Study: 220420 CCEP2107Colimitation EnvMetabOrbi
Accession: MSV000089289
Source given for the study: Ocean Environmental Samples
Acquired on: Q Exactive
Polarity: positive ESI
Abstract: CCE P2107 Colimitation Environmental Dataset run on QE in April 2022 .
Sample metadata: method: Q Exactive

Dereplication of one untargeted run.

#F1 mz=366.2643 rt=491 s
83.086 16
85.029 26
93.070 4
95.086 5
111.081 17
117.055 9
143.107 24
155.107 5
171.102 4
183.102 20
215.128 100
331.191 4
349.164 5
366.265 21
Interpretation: Ion formula C21H36NO4+; adduct and structure open. Estimated probability 0.95.
Peaks: 83.086: C6H11+; 85.029: C4H5O2+; 93.070: C7H9+; 95.086: C7H11+; 111.081: C7H11O+; 117.055: C5H9O3+; 143.107: C8H15O2+; 155.107: C9H15O2+; 171.102: C9H15O3+; 183.102: C10H15O3+; 215.128: C11H19O4+; 366.265: C21H36NO4+ (precursor)

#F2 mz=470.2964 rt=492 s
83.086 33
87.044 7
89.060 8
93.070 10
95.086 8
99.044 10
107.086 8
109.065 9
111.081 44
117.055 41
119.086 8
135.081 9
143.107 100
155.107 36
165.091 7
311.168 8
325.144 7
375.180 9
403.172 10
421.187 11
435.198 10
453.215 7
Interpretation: C21H44NO10+; most likely C21H40O10 as [M+NH4]+. No structure assigned. Estimated probability 0.97.
Peaks: 83.086: C6H11+; 87.044: C4H7O2+; 89.060: C4H9O2+; 93.070: C7H9+; 95.086: C7H11+; 99.044: C5H7O2+; 107.086: C8H11+; 109.065: C7H9O+; 111.081: C7H11O+; 117.055: C5H9O3+; 119.086: C9H11+; 135.081: C9H11O+; 143.107: C8H15O2+; 155.107: C9H15O2+; 165.091: C10H13O2+

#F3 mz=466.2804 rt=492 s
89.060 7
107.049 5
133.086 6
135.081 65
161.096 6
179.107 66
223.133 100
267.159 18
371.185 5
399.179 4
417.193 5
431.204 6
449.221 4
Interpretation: C25H40NO7+; most likely C25H36O7 as [M+NH4]+. No structure assigned. Likely class: Benzene and substituted derivatives. Estimated probability 1.00.
Peaks: 107.049: C7H7O+; 135.081: C9H11O+; 161.096: C11H13O+; 179.107: C11H15O2+; 223.133: C13H19O3+; 267.159: C15H23O4+; 371.185: C22H27O5+
Ranked candidates for C25H36O7 [M+NH4]+: CC(C)(c1ccc(OCCOCCO)cc1)c1ccc(OCCOCCOCCO)cc1 (in silico) (0.13); CC(C)(c1ccc(OCCOCCO)cc1)c1ccc(OCCOCCO)c(CCO)c1 (0.05); none of these (0.82)

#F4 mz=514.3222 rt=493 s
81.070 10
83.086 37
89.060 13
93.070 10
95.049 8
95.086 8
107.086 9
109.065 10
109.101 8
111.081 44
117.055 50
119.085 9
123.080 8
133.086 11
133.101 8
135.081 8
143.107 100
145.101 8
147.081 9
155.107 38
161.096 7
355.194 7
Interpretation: C23H48NO11+; most likely C23H44O11 as [M+NH4]+. No structure assigned. Estimated probability 0.94.
Peaks: 81.070: C6H9+; 83.086: C6H11+; 89.060: C4H9O2+; 93.070: C7H9+; 95.049: C6H7O+; 95.086: C7H11+; 107.086: C8H11+; 109.065: C7H9O+; 109.101: C8H13+; 111.081: C7H11O+; 117.055: C5H9O3+; 119.085: C9H11+; 123.080: C8H11O+; 133.086: C6H13O3+; 133.101: C10H13+; 135.081: C9H11O+; 143.107: C8H15O2+; 145.101: C11H13+; 147.081: C10H11O+; 155.107: C9H15O2+; 161.096: C11H13O+

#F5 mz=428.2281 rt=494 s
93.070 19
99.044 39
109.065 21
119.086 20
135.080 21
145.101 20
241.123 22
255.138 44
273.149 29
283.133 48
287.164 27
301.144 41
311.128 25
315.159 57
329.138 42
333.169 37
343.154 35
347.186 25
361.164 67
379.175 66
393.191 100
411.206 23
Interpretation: C21H34NO8+; most likely C21H30O8 as [M+NH4]+. No structure assigned. Estimated probability 0.97.
Peaks: 93.070: C7H9+; 99.044: C5H7O2+; 109.065: C7H9O+; 119.086: C9H11+; 135.080: C9H11O+; 145.101: C11H13+; 283.133: C18H19O3+; 287.164: C18H23O3+; 301.144: C18H21O4+; 311.128: C19H19O4+; 315.159: C19H23O4+; 329.138: C19H21O5+; 333.169: C19H25O5+; 343.154: C20H23O5+; 347.186: C20H27O5+; 361.164: C20H25O6+; 379.175: C20H27O7+; 393.191: C21H29O7+

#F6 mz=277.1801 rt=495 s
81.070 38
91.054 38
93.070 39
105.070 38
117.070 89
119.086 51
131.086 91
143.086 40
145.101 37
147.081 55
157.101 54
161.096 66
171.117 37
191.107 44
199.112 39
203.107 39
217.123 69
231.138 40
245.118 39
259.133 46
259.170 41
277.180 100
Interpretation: Ion formula C17H25O3+; adduct and structure open. Estimated probability 1.00.
Peaks: 81.070: C6H9+; 91.054: C7H7+; 93.070: C7H9+; 105.070: C8H9+; 117.070: C9H9+; 119.086: C9H11+; 131.086: C10H11+; 143.086: C11H11+; 145.101: C11H13+; 147.081: C10H11O+; 157.101: C12H13+; 161.096: C11H13O+; 171.117: C13H15+; 191.107: C12H15O2+; 199.112: C14H15O+; 203.107: C13H15O2+; 217.123: C14H17O2+; 231.138: C15H19O2+; 259.170: C17H23O2+; 277.180: C17H25O3+ (precursor)

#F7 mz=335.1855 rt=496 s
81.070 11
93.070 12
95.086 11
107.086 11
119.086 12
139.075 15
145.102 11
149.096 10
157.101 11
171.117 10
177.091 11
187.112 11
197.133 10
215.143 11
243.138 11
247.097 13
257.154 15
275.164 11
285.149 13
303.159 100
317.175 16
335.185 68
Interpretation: Ion formula C19H27O5+; adduct and structure open. Estimated probability 1.00.
Peaks: 81.070: C6H9+; 93.070: C7H9+; 95.086: C7H11+; 107.086: C8H11+; 119.086: C9H11+; 139.075: C8H11O2+; 145.102: C11H13+; 149.096: C10H13O+; 157.101: C12H13+; 171.117: C13H15+; 177.091: C11H13O2+; 187.112: C13H15O+; 197.133: C15H17+; 215.143: C15H19O+; 243.138: C16H19O2+; 247.097: C14H15O4+; 257.154: C17H21O2+; 275.164: C17H23O3+; 285.149: C18H21O3+; 303.159: C18H23O4+; 317.175: C19H25O4+; 335.185: C19H27O5+ (precursor)

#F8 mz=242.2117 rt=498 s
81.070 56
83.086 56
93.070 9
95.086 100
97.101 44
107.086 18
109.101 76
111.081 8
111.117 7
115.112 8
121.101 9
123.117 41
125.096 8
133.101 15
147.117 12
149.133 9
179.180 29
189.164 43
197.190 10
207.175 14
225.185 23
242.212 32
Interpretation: Ion formula C14H28NO2+; adduct and structure open. Estimated probability 1.00.
Peaks: 81.070: C6H9+; 83.086: C6H11+; 93.070: C7H9+; 95.086: C7H11+; 97.101: C7H13+; 107.086: C8H11+; 109.101: C8H13+; 111.081: C7H11O+; 111.117: C8H15+; 115.112: C7H15O+; 121.101: C9H13+; 123.117: C9H15+; 125.096: C8H13O+; 133.101: C10H13+; 147.117: C11H15+; 149.133: C11H17+; 179.180: C13H23+; 189.164: C14H21+; 197.190: C13H25O+; 207.175: C14H23O+; 225.185: C14H25O2+; 242.212: C14H28NO2+ (precursor)

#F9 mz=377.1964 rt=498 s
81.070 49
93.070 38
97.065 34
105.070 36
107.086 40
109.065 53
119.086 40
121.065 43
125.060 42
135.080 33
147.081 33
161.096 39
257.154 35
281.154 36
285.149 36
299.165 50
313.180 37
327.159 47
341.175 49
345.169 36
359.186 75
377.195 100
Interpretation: Ion formula C21H29O6+; adduct and structure open. Likely class: Prenol lipids. Estimated probability 1.00.
Peaks: 81.070: C6H9+; 93.070: C7H9+; 97.065: C6H9O+; 105.070: C8H9+; 107.086: C8H11+; 109.065: C7H9O+; 119.086: C9H11+; 121.065: C8H9O+; 125.060: C7H9O2+; 135.080: C9H11O+; 147.081: C10H11O+; 161.096: C11H13O+; 257.154: C17H21O2+; 281.154: C19H21O2+; 285.149: C18H21O3+; 299.165: C19H23O3+; 313.180: C20H25O3+; 327.159: C20H23O4+; 341.175: C21H25O4+; 345.169: C20H25O5+; 359.186: C21H27O5+; 377.195: C21H29O6+ (precursor)

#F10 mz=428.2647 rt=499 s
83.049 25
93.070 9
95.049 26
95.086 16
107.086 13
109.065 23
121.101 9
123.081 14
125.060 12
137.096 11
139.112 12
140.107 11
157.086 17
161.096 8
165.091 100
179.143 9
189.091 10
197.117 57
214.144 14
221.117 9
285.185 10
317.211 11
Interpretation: Ion formula C22H38NO7+; adduct and structure open. Estimated probability 1.00.
Peaks: 83.049: C5H7O+; 93.070: C7H9+; 95.049: C6H7O+; 95.086: C7H11+; 107.086: C8H11+; 109.065: C7H9O+; 121.101: C9H13+; 123.081: C8H11O+; 125.060: C7H9O2+; 137.096: C9H13O+; 139.112: C9H15O+; 140.107: C8H14NO+; 157.086: C8H13O3+; 161.096: C11H13O+; 165.091: C10H13O2+; 179.143: C12H19O+; 189.091: C12H13O2+; 197.117: C11H17O3+; 214.144: C11H20NO3+; 221.117: C13H17O3+; 285.185: C19H25O2+; 317.211: C20H29O3+

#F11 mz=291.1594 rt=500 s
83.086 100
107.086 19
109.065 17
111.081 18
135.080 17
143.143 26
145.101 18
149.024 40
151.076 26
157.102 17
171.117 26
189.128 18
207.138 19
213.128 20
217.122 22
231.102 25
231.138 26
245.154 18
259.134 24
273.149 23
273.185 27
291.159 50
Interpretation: Ion formula C17H23O4+; adduct and structure open. Estimated probability 1.00.
Peaks: 83.086: C6H11+; 107.086: C8H11+; 109.065: C7H9O+; 111.081: C7H11O+; 135.080: C9H11O+; 143.143: C9H19O+; 145.101: C11H13+; 149.024: C8H5O3+; 151.076: C9H11O2+; 157.102: C12H13+; 171.117: C13H15+; 189.128: C13H17O+; 207.138: C13H19O2+; 213.128: C15H17O+; 217.122: C14H17O2+; 231.102: C14H15O3+; 231.138: C15H19O2+; 245.154: C16H21O2+; 259.134: C16H19O3+; 273.149: C17H21O3+; 291.159: C17H23O4+ (precursor)

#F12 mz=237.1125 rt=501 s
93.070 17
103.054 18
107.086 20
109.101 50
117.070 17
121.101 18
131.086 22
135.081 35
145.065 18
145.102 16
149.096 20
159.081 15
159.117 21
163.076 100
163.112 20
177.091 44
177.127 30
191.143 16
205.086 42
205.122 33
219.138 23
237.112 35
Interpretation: Ion formula C13H17O4+; adduct and structure open. Estimated probability 1.00.
Peaks: 93.070: C7H9+; 103.054: C8H7+; 107.086: C8H11+; 109.101: C8H13+; 117.070: C9H9+; 121.101: C9H13+; 131.086: C10H11+; 135.081: C9H11O+; 145.065: C10H9O+; 145.102: C11H13+; 149.096: C10H13O+; 159.081: C11H11O+; 159.117: C12H15+; 163.076: C10H11O2+; 163.112: C11H15O+; 177.091: C11H13O2+; 205.086: C12H13O3+; 237.112: C13H17O4+ (precursor)
